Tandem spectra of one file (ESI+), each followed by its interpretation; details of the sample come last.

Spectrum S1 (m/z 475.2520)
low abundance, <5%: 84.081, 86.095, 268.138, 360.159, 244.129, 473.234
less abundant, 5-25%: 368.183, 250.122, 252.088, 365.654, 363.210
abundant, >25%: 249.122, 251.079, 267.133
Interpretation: The ion is C22H36N4NaO6+. (p = 0.95). RT = 1.8 min.
Peaks: 250.122 C17H16NO+; 86.095 C5H12N+; 84.081 C5H10N+

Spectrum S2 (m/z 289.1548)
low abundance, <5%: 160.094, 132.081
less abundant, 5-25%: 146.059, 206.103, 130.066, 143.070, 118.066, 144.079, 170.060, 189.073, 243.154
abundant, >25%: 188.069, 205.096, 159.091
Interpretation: Tentative: Trp-C5:0 (C16H20N2O3, [M+H]+), CCCCC(=O)NC(Cc1c[nH]c2ccccc12)C(=O)O, or a close isomer. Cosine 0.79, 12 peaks. RT = 3.0 min.
Peaks: 205.096 C11H13N2O2+ (C5H8O lost); 188.069 C11H10NO2+; 170.060 C11H8NO+; 159.091 C10H11N2+; 146.059 C9H8NO+; 144.079 C10H10N+; 132.081 C9H10N+; 118.066 C8H8N+

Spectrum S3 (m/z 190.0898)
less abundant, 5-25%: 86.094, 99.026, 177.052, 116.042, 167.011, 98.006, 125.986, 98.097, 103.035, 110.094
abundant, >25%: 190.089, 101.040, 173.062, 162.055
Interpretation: The ion is C8H16NO2S+. Class: Carboxylic acids and derivatives. (p = 0.98). RT = 1.4 min.
Peaks: 190.089 C8H16NO2S+ precursor; 173.062 C8H13O2S+ (NH3 lost); 101.040 C5H9S+ (C3H7NO2 lost); 99.026 C5H7S+ (C3H9NO2 lost); 98.097 C6H12N+ (C2H4O2S lost); 98.006 C4H4NS+ (C4H12O2 lost)

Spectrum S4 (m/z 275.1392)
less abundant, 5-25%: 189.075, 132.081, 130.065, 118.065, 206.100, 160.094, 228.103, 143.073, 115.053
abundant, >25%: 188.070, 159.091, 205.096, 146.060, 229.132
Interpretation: Ion C15H19N2O3+, likely [M+H]+ of C15H18N2O3; structure open. Class: Carboxylic acids and derivatives. (p = 0.97). RT = 2.9 min.
Peaks: 229.132 C14H17N2O+ (CH2O2 lost); 228.103 C14H14NO2+ (CH5NO lost); 205.096 C11H13N2O2+ (C4H6O lost); 188.070 C11H10NO2+ (C4H9NO lost); 159.091 C10H11N2+; 146.060 C9H8NO+; 132.081 C9H10N+; 130.065 C9H8N+; 118.065 C8H8N+; 115.053 C9H7+
Ranked candidates for C15H18N2O3 [M+H]+: 3-(1H-indol-3-yl)-2-(2-methylpropanamido)propanoic acid, CC(C)C(=O)NC(Cc1c[nH]c2ccccc12)C(=O)O 7%; C4:0 N-Acyl Tryptophan, CCCC(=O)NC(Cc1c[nH]c2ccccc12)C(=O)O (in silico) 5%; other 88%

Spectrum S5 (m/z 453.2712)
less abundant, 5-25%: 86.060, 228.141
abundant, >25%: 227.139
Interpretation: The ion is C22H37N4O6+. Class: Carboxylic acids and derivatives. (p = 1.00). RT = 1.8 min.
Peaks: 227.139 C11H19N2O3+; 86.060 C4H8NO+

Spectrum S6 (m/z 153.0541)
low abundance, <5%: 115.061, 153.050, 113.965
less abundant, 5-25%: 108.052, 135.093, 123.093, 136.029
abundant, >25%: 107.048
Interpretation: Ion C8H9O3+, likely [M+H]+ of C8H8O3; structure open. (p = 0.98). RT = 1.4 min.
Peaks: 107.048 C7H7O+ (CH2O2 lost)
Ranked candidates for C8H8O3 [M+H]+: 2-Hydroxyphenylacetic acid, O=C(O)Cc1ccccc1O 34%; 4-hydroxyphenylacetic acid, O=C(O)Cc1ccc(O)cc1 4%; 3-Hydroxyphenylacetic acid, O=C(O)Cc1cccc(O)c1 3%; other 59%

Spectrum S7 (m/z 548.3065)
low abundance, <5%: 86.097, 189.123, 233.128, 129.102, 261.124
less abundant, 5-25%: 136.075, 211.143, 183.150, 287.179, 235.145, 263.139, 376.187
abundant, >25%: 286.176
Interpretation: Ion C27H42N5O7+, likely [M+H]+ of C27H41N5O7; structure open. Class: Polypeptides. (p = 0.99). RT = 2.4 min.
Peaks: 286.176 C13H24N3O4+; 263.139 C14H19N2O3+; 235.145 C13H19N2O2+; 211.143 C11H19N2O2+; 189.123 C8H17N2O3+; 183.150 C10H19N2O+; 136.075 C8H10NO+; 86.097 C5H12N+
Ranked candidates for C27H41N5O7 [M+H]+: CC(C)CC(NC(=O)C1CCCN1C(=O)C(NC(=O)C(N)Cc1ccc(O)cc1)C(C)C)C(=O)NCC(=O)O (in silico) 10%; CCC(C)C(NC(=O)C1CCCN1C(=O)C(NC(=O)C(N)Cc1ccc(O)cc1)C(C)C)C(=O)NCC(=O)O (in silico) 5%; other 85%

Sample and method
Organism listed for the study: Homo sapiens
Mass spectrometer: maXis
Study design: Culture supernatant extracts of human microbiome project bacterial isolates were profiled by LC-MS. Isolates were grown aerobically or anaerobically in different media (BHI, RCM, TSB), with blanks and QC included.
Run details: strain: Megasphaera micronuciformis DNF00954; material: culture supernatant; extract: SPE, 100% methanol elution; medium: reinforced clostridial medium; setting: anaerobic; method: C18 reverse phase, positive ESI, maXis Impact HD
Project: HMP cultures full set
Keywords: bacteria, cultures, gut
